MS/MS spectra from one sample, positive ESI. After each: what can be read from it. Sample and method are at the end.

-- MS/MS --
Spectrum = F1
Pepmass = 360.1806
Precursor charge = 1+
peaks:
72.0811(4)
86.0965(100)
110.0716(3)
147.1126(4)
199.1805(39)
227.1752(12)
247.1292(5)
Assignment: Not annotated. Retention 75 s.

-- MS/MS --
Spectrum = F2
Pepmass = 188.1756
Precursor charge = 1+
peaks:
58.0656(7) C3H8N+
60.0812(19) C3H10N+
70.0655(9) C4H8N+
72.0811(100) C4H10N+
84.0809(79) C5H10N+
85.0649(9) C5H9O+
86.0601(8) C4H8NO+
100.0757(77) C5H10NO+ (loss of C4H12N2)
112.1121(6) C7H14N+ (loss of C2H8N2O)
114.0914(21) C6H12NO+ (loss of C3H10N2)
117.1023(10) C5H13N2O+ (loss of C4H9N)
118.0862(5)
119.0302(16)
128.0706(8)
129.1023(8) C6H13N2O+ (loss of C3H9N)
130.0863(44)
137.0408(9)
142.0864(6)
144.1383(11) C8H18NO+ (loss of CH4N2)
147.0251(57)
161.0521(13)
165.0358(13)
166.0020(7)
170.0635(11)
171.1492(55) C9H19N2O+ (loss of NH3)
179.0627(6)
184.0126(24)
188.1758(51) C9H22N3O+ precursor
Assignment: Ion C9H22N3O+, likely [M+H]+ of C9H21N3O; structure open. (p = 0.89). Retention 20 s.
Possible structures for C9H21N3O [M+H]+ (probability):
  0.18 N1-Acetylspermidine, CC(=O)NCCCNCCCCN
  0.82 none of these

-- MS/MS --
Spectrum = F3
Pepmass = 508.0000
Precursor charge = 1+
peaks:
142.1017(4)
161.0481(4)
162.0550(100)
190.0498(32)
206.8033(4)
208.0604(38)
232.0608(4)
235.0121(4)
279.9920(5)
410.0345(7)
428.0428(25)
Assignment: Not annotated. Retention 102 s.

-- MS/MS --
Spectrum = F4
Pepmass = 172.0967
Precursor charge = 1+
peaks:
60.0448(13) C2H6NO+
69.0702(100) C5H9+
70.0654(9) C4H8N+
72.0811(22) C4H10N+
74.0604(5) C3H8NO+ (loss of C5H6O2)
75.0555(10)
76.0396(84) C2H6NO2+ (loss of C6H8O)
84.0810(14) C5H10N+ (loss of C3H4O3)
86.0602(5) C4H8NO+ (loss of C4H6O2)
86.0966(89) C5H12N+ (loss of C3H2O3)
87.0555(12)
87.0996(7)
89.0709(6)
97.0647(9) C6H9O+ (loss of C2H5NO2)
100.0758(5) C5H10NO+ (loss of C3H4O2)
110.0715(4)
114.0917(8) C6H12NO+ (loss of C2H2O2)
116.0707(5) C5H10NO2+ (loss of C3H4O)
125.0711(5)
126.0914(29) C7H12NO+ (loss of CH2O2)
128.1071(15) C7H14NO+ (loss of CO2)
130.0865(5) C6H12NO2+ (loss of C2H2O)
131.1182(5)
143.1180(17)
148.9771(4)
154.0867(15) C8H12NO2+ (loss of H2O)
154.1227(10)
172.0970(64) C8H14NO3+ precursor
Assignment: Ion C8H14NO3+, likely [M+H]+ of C8H13NO3; structure open. Likely class: Carboxylic acids and derivatives. (p = 0.83). Retention 29 s.

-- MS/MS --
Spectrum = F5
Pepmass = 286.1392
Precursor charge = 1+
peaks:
70.0654(100) C4H8N+
72.0811(5) C4H10N+
84.0810(11) C5H10N+
86.0602(23) C4H8NO+
100.0758(13) C5H10NO+
110.0713(17) C5H8N3+
114.0551(4) C5H8NO2+
116.0707(4) C5H10NO2+
122.0713(4)
127.0867(40) C6H11N2O+
142.0502(4)
147.0252(3)
155.0816(16) C7H11N2O2+
161.0521(5)
171.1493(13) C9H19N2O+
172.9532(7)
189.0189(6)
189.0870(95) C7H13N2O4+ (loss of C5H7NO)
190.0907(5)
190.9886(10)
199.9902(4)
214.9622(6)
227.0270(4)
233.0119(4)
245.0375(4)
263.0095(6)
286.1402(39) C12H20N3O5+ precursor
Assignment: Ion C12H20N3O5+, likely [M+H]+ of C12H19N3O5; structure open. Likely class: Carboxylic acids and derivatives. (p = 0.95). Retention 19 s.
Possible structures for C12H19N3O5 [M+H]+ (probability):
  0.25 Glycyl-prolyl-hydroxyproline, NCC(=O)N1CCCC1C(=O)N1CC(O)CC1C(=O)O
  0.08 O=C(O)CNC(=O)C1CC(O)CN1C(=O)C1CCCN1
  0.07 O=C(NCC(=O)N1CC(O)CC1C(=O)O)C1CCCN1 (in silico)
  0.60 none of these

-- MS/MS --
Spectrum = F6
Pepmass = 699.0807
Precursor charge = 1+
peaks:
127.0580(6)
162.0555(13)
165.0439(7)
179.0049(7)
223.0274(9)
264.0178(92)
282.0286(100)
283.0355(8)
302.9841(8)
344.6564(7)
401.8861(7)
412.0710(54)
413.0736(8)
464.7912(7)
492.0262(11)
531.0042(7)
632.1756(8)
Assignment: No annotation. Retention 101 s.

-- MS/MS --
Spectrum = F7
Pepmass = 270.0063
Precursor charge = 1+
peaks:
110.0715(3)
156.0769(7)
162.0550(100) C9H8NO2+
181.0174(6)
182.9746(7)
189.9953(5)
208.0058(21) C9H6NO3S+ (loss of CH2O3)
242.0118(49) C9H8NO5S+ (loss of CO)
245.0343(6)
Assignment: Ion formula C10H8NO6S+; adduct and structure open. (p = 0.98). Retention 54 s.
Possible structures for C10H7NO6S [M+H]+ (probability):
  0.13 O=C(O)c1ccc2cccc(OS(=O)(=O)O)c2n1 (in silico)
  0.07 O=C(O)c1cc(OS(=O)(=O)O)c2ccccc2n1 (in silico)
  0.80 none of these

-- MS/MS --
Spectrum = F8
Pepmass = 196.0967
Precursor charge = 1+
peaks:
70.0655(8) C4H8N+
84.0446(11) C4H6NO+
84.0808(11) C5H10N+
86.0964(10)
108.0444(12) C6H6NO+ (loss of C4H8O2)
129.0662(3)
136.0474(4)
150.0916(8) C9H12NO+ (loss of CH2O2)
152.0709(6) C8H10NO2+ (loss of C2H4O)
168.1020(100) C9H14NO2+ (loss of CO)
169.1053(7)
172.9527(5)
178.0861(8) C10H12NO2+ (loss of H2O)
179.1174(5)
181.0596(29)
196.0973(83) C10H14NO3+ precursor
Assignment: Ion C10H14NO3+, likely [M+H]+ of C10H13NO3; structure open. Likely class: Pyridines and derivatives. (p = 0.90). Retention 27 s.
Possible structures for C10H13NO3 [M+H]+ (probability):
  0.16 5-(1-hydroxybutyl)pyridine-2-carboxylic acid, CCCC(O)c1ccc(C(=O)O)nc1
  0.07 5-(2-hydroxybutyl)pyridine-2-carboxylic acid, CCC(O)Cc1ccc(C(=O)O)nc1
  0.77 none of these

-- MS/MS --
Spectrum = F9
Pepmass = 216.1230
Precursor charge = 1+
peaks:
76.0394(8) C2H6NO2+
84.0809(6) C5H10N+
84.9598(6)
86.0966(8) C5H12N+
88.8694(3)
95.0856(28) C7H11+
97.0647(39) C6H9O+
99.0440(5) C5H7O2+
99.0807(51) C6H11O+
123.0801(16) C8H11O+ (loss of C2H7NO3)
141.0910(100) C8H13O2+ (loss of C2H5NO2)
157.0260(27)
179.9740(9)
190.0755(17)
193.9900(59)
197.9847(8)
212.0013(10)
Assignment: Ion formula C10H18NO4+; adduct and structure open. Likely class: Carboxylic acids and derivatives. (p = 1.00). Retention 72 s.

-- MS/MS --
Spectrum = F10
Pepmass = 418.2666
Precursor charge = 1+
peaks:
70.0655(15) C4H8N+
72.0812(16) C4H10N+
74.0603(5) C3H8NO+
84.0446(5) C4H6NO+
84.0808(29) C5H10N+
86.0966(100) C5H12N+
102.0551(4) C4H8NO2+
110.0720(4) C5H8N3+
113.0711(5) C5H9N2O+
116.0708(9) C5H10NO2+
129.1023(31) C6H13N2O+
130.0865(28) C6H12NO2+
131.0819(4) C5H11N2O2+
143.1183(9)
147.1131(33) C6H15N2O2+
156.0773(5)
158.0921(3) C6H12N3O2+
159.0767(5) C6H11N2O3+
171.1127(4)
173.0931(3)
173.1285(10)
175.1194(16) C6H15N4O2+
187.1446(5) C9H19N2O2+
215.1400(9) C10H19N2O3+
226.1555(3) C11H20N3O2+
260.1984(5)
400.2557(11) C18H34N5O5+ (loss of H2O)
418.2673(46) C18H36N5O6+ precursor
Assignment: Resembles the [M+H]+ spectrum of glutaminylleucyllysine (CC(C)CC(NC(=O)C(N)CCC(N)=O)C(=O)NC(CCCCN)C(=O)O, m/z 388.2554); the precursor differs by +CH2O. (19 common, 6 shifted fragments) Formula C18H35N5O6, [M+H]+. The link is tentative. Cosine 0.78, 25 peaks. Retention 26 s.

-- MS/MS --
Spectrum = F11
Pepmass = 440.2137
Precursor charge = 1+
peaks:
70.0655(64) C4H8N+
84.0810(11) C5H10N+
86.0602(10) C4H8NO+
110.0712(19) C5H8N3+
116.0707(16) C5H10NO2+
127.0867(100) C6H11N2O+
136.0622(10) C5H6N5+
136.0755(19) C8H10NO+
147.1137(3)
155.0816(56) C7H11N2O2+
171.0768(15) C7H11N2O3+
173.0912(4)
268.1284(5) C12H18N3O4+
286.1399(20) C12H20N3O5+
312.1548(3)
325.1509(6) C14H21N4O5+
440.2132(13) C19H30N5O7+ precursor
Assignment: Ion C19H30N5O7+, likely [M+H]+ of C19H29N5O7; structure open. (p = 0.99). Retention 28 s.
Possible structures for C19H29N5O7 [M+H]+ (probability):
  0.48 NCC(=O)N1CCCC1C(=O)N1CC(O)CC1C(=O)NCC(=O)N1CCCC1C(=O)O
  0.52 none of these

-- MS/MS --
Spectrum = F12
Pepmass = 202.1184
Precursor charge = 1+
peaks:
70.0655(100) C4H8N+
71.0495(27)
71.0607(55) C3H7N2+
86.0965(6)
88.0758(18)
88.0870(14) C3H10N3+
100.0756(5)
114.0550(5) C5H8NO2+ (loss of C3H8N2O)
115.0390(3) C5H7O3+ (loss of C3H9N3)
116.0706(11)
140.1183(6) C7H14N3+ (loss of CH2O3)
158.1289(17) C7H16N3O+ (loss of CO2)
174.1235(3) C7H16N3O2+ (loss of CO)
202.1188(61) C8H16N3O3+ precursor
Assignment: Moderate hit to 2-Oxo-5-(3,3-dimethylguanidine-1-yl)pentanoic acid, CN(C)C(=N)NCCCC(=O)C(=O)O; C8H15N3O3 as [M+H]+. The formula is firmer than the structure. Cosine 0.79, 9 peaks. Retention 21 s.

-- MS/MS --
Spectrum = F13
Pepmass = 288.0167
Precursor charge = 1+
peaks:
70.0655(7)
72.0810(4)
84.0809(4)
86.0964(8)
120.0808(4)
143.1180(4)
162.0550(82) C9H8NO2+
163.0582(4)
175.1189(13)
178.9789(18)
179.9814(5)
196.9897(7) C8H5O4S+ (loss of C2H5NO3)
242.0117(100) C9H8NO5S+ (loss of CH2O2)
243.0150(5)
270.0069(8) C10H8NO6S+ (loss of H2O)
Assignment: Ion C10H10NO7S+, likely [M+H]+ of C10H9NO7S; structure open. (p = 0.93). Retention 50 s.
Possible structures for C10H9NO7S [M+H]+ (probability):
  0.11 O=C(O)CC1C(=O)Nc2ccc(OS(=O)(=O)O)cc21 (in silico)
  0.89 none of these

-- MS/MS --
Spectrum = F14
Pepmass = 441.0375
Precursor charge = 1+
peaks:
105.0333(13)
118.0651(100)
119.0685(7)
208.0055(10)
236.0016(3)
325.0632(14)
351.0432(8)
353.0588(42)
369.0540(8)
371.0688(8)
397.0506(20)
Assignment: Unassigned. Retention 92 s.

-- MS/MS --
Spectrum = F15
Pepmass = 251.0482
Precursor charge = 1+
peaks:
86.9900(8) C3H3OS+
88.0394(49) C3H6NO2+
105.0007(5) C3H5O2S+
120.0444(49) C7H6NO+
147.0553(100) C8H7N2O+
164.0168(11) C8H6NOS+ (loss of C3H5NO2)
177.0478(6) C9H9N2S+ (loss of C2H2O3)
178.0320(14) C9H8NOS+ (loss of C2H3NO2)
205.0433(13) C10H9N2OS+ (loss of CH2O2)
205.9904(5)
233.0924(11)
251.0485(27) C11H11N2O3S+ precursor
Assignment: Ion C11H11N2O3S+, likely [M+H]+ of C11H10N2O3S; structure open. (p = 0.98). Retention 92 s.
Possible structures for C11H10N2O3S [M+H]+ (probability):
  0.18 O=C(O)C1CSC2(N1)C(=O)Nc1ccccc12
  0.09 O=C(O)C1CSC2Nc3ccccc3C(=O)N21 (in silico)
  0.73 none of these

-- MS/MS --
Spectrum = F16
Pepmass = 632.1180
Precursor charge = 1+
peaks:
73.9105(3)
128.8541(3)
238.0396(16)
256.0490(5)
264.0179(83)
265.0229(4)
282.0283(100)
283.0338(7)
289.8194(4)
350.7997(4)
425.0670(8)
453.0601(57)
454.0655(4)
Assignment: Unknown. Retention 94 s.

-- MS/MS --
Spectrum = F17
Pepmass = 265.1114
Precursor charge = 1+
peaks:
81.0450(4) C4H5N2+
84.0810(9) C5H10N+
84.9598(4)
98.9754(20)
116.9861(13)
122.0714(100) C6H8N3+
134.0326(17)
134.9966(5)
144.0479(27) C6H10NOS+
144.9811(9)
158.9967(18)
162.9915(14)
177.0070(12)
181.9795(10)
199.9900(16)
205.0022(4)
224.0020(4)
237.0287(3)
258.9366(3)
Assignment: Ion formula C12H17N4OS+; adduct and structure open. Likely class: Diazines. (p = 1.00). Retention 18 s.

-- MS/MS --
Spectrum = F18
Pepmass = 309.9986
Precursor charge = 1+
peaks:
70.0655(6)
72.0811(4)
84.0809(19)
86.0966(17)
130.0378(5)
150.8064(5)
172.8497(5)
184.0368(31) C9H7NNaO2+
188.0712(6)
211.1053(21)
230.0424(100) C10H9NNaO4+ (loss of SO3)
248.0927(6)
261.1763(5)
263.9940(9) C9H7NNaO5S+ (loss of CH2O2)
309.9996(20) C10H9NNaO7S+ precursor
Assignment: Ion C10H9NNaO7S+, likely [M+Na]+ of C10H9NO7S; structure open. This ion alone may not settle the call. (p = 0.91). Retention 52 s.

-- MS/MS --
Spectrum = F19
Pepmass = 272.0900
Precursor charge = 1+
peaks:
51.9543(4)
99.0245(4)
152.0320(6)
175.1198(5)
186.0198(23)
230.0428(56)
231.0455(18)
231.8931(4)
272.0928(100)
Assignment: Unassigned. Retention 99 s.

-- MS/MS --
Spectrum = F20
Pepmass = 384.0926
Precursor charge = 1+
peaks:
85.0286(6) C4H5O2+
113.0229(3)
117.9260(4)
122.0032(3)
131.0337(4)
141.0186(4) C6H5O4+
162.0551(100) C9H8NO2+
190.0502(30) C10H8NO3+
200.2447(3)
208.0605(25) C10H10NO4+
243.1384(3)
272.0178(4)
304.0129(3)
351.8387(3)
Assignment: Ion C16H18NO10+, likely [M+H]+ of C16H17NO10; structure open. Likely class: Organooxygen compounds. (p = 0.97). Retention 67 s.

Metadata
Source: Mus musculus
Instrument: Q Exactive
Study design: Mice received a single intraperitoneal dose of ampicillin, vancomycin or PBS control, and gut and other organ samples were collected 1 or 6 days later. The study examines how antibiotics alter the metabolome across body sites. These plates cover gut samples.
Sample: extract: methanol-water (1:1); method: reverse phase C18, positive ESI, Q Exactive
Dataset: ABX 3D Mouse Plates 1-16
Repository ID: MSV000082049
